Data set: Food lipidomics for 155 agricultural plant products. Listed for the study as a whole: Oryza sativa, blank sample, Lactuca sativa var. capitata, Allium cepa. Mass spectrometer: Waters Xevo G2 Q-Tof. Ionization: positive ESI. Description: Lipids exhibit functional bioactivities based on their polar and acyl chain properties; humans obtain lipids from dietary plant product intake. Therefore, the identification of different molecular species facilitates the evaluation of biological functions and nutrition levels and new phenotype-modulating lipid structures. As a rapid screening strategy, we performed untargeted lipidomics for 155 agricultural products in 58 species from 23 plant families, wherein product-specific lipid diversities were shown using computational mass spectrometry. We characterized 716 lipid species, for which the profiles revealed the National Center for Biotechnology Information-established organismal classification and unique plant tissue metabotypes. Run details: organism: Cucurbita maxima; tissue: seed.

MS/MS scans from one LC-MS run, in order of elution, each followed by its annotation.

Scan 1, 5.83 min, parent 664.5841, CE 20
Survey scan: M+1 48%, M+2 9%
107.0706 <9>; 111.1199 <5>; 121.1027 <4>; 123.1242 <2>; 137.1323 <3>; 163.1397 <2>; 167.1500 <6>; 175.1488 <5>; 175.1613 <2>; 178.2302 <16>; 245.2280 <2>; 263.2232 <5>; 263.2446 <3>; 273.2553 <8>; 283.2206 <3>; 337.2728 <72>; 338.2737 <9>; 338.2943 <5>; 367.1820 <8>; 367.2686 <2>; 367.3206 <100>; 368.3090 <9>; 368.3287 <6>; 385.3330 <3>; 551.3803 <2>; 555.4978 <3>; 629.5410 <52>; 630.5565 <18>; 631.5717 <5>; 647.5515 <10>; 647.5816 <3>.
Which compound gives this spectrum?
Composition C41H78NO5+; not identified further. Estimated probability 0.99.
Annotated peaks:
  m/z 630.5565 C41H74O4+•
  m/z 367.3206 C23H43O3+
  m/z 337.2728 C21H37O3+
  m/z 263.2232 C14H31O4+
  m/z 175.1488 C13H19+
  m/z 107.0706 C4H11O3+

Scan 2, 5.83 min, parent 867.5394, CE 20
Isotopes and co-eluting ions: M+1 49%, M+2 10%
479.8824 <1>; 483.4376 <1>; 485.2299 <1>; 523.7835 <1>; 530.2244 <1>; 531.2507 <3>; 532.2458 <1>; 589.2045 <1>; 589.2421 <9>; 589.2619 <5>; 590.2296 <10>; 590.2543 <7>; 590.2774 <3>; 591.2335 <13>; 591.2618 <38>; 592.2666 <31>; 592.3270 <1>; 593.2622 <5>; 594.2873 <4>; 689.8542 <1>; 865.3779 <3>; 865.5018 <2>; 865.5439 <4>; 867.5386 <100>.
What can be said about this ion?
Unassigned.

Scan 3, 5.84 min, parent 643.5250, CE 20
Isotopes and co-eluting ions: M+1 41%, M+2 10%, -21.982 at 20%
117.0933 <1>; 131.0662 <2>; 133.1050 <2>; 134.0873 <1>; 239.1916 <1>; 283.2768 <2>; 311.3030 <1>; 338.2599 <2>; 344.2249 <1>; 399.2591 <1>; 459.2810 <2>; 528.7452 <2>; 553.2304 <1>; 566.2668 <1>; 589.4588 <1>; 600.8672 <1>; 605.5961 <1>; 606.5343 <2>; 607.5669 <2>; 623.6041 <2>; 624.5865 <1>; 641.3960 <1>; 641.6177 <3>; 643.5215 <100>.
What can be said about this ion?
Unassigned.

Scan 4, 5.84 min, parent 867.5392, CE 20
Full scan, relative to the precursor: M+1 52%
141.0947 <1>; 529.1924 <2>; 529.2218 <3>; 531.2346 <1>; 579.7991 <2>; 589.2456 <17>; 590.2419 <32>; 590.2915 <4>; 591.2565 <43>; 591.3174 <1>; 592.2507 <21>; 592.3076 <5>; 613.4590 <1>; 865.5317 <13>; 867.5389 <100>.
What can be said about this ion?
No confident match or formula.

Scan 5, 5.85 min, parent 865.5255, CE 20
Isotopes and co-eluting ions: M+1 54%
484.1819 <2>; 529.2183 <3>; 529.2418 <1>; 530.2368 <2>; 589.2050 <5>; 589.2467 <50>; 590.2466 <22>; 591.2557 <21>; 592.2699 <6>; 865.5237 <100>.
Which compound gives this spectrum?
Unassigned.

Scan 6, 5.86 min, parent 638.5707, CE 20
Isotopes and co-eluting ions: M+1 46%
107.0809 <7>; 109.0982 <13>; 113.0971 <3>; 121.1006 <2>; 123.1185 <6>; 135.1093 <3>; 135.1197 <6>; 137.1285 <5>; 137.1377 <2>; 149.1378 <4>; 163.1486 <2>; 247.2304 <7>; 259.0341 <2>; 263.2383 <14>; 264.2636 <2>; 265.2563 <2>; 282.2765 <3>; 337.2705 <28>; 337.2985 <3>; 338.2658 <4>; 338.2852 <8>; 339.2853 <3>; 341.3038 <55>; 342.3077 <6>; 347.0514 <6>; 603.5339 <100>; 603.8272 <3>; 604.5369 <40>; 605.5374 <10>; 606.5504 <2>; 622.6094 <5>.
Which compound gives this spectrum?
Head-group and chain ions give diacylglycerol: DG 18:0_18:2, C39H72O5, [M+NH4]+. Double-bond positions are not determined.
Annotated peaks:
  m/z 603.5339 C39H71O4+ loss of H2O + NH3
  m/z 341.3038 C21H41O3+
  m/z 338.2852 C24H36N+
  m/z 263.2383 C18H31O+

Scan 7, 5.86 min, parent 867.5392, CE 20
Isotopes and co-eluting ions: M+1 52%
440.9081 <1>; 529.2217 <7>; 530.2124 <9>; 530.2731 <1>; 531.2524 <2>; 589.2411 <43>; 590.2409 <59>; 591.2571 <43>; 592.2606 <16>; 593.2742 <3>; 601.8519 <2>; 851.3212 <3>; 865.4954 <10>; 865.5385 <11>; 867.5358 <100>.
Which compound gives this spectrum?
Not annotated.

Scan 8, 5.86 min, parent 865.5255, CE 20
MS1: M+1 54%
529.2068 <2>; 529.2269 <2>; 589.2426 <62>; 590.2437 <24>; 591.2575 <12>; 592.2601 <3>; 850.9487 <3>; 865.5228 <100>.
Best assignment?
Not annotated.

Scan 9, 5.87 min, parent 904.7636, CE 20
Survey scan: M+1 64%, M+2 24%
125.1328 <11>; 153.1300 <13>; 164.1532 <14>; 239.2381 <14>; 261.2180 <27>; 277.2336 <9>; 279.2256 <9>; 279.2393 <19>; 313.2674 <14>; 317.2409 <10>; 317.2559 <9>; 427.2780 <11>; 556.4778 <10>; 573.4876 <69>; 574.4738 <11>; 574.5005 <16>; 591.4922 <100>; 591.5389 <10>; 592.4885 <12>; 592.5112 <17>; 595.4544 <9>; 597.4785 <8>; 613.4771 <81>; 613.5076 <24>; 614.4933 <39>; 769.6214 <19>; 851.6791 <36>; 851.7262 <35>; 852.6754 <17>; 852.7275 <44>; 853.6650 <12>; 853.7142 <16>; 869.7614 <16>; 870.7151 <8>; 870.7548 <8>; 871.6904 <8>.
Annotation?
No annotation.

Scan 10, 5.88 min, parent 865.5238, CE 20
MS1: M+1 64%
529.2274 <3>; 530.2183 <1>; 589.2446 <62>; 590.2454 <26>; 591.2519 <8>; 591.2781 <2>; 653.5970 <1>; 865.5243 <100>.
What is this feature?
No confident match or formula.

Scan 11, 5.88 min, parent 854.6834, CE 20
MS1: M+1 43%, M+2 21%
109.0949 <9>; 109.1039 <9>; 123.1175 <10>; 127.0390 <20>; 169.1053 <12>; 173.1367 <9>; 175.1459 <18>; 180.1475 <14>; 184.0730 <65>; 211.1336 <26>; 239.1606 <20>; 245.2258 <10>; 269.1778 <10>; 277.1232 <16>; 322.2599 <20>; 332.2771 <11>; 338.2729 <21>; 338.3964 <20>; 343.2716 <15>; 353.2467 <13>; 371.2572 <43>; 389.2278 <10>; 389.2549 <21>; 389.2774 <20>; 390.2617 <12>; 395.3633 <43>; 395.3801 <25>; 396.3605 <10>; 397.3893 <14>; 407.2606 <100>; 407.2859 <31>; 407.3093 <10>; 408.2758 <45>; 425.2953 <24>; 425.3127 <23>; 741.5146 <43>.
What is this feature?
Unassigned.

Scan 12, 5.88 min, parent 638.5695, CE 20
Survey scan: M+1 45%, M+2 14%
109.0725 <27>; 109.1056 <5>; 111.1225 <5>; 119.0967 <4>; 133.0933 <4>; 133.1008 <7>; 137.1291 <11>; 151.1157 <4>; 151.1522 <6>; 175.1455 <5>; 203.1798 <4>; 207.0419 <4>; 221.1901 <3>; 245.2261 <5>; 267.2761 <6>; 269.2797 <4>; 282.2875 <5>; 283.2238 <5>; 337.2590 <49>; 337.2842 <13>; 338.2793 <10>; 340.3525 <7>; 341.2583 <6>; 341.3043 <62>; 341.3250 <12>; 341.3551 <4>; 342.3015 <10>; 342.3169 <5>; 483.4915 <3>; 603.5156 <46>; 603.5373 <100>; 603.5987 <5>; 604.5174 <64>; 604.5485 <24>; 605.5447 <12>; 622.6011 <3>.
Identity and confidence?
Composition C39H76NO5+; not identified further. Likely class: Glycerolipids. Estimated probability 0.90.
Annotated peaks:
  m/z 603.5373 C39H71O4+ loss of H2O + NH3
  m/z 342.3169 C24H40N+
  m/z 342.3015 C20H40NO3+
  m/z 341.3043 C21H41O3+
  m/z 337.2590 C20H35NO3+•
  m/z 245.2261 C18H29+
  m/z 133.1008 C10H13+

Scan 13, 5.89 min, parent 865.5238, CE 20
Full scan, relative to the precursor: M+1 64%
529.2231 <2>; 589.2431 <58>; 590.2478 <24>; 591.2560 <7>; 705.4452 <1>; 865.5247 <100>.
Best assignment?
No confident match or formula.

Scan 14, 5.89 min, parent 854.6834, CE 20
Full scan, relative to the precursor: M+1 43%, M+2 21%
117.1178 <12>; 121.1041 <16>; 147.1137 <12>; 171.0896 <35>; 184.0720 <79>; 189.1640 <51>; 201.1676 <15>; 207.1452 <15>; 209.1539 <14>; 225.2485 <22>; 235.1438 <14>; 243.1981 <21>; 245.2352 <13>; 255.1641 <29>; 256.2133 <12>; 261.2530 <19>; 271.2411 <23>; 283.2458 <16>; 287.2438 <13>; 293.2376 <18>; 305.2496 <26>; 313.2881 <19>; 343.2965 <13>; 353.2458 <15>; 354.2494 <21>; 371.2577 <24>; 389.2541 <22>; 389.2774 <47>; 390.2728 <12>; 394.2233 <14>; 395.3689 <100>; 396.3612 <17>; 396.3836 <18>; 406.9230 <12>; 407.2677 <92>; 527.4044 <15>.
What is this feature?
No annotation.

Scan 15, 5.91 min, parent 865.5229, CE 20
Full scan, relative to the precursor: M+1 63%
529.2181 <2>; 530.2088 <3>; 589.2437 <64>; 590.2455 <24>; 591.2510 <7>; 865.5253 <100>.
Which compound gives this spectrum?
Not annotated.

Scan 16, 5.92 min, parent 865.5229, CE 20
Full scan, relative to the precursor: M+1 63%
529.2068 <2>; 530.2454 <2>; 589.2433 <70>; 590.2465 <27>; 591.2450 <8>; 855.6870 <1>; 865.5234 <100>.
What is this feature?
No confident match or formula.

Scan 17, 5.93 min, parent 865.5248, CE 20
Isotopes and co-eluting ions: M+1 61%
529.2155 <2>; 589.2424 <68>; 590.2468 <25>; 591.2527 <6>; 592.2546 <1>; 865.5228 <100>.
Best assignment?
Unknown.

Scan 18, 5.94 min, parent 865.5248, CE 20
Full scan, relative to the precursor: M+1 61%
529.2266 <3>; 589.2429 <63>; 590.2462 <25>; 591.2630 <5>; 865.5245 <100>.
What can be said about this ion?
No annotation.
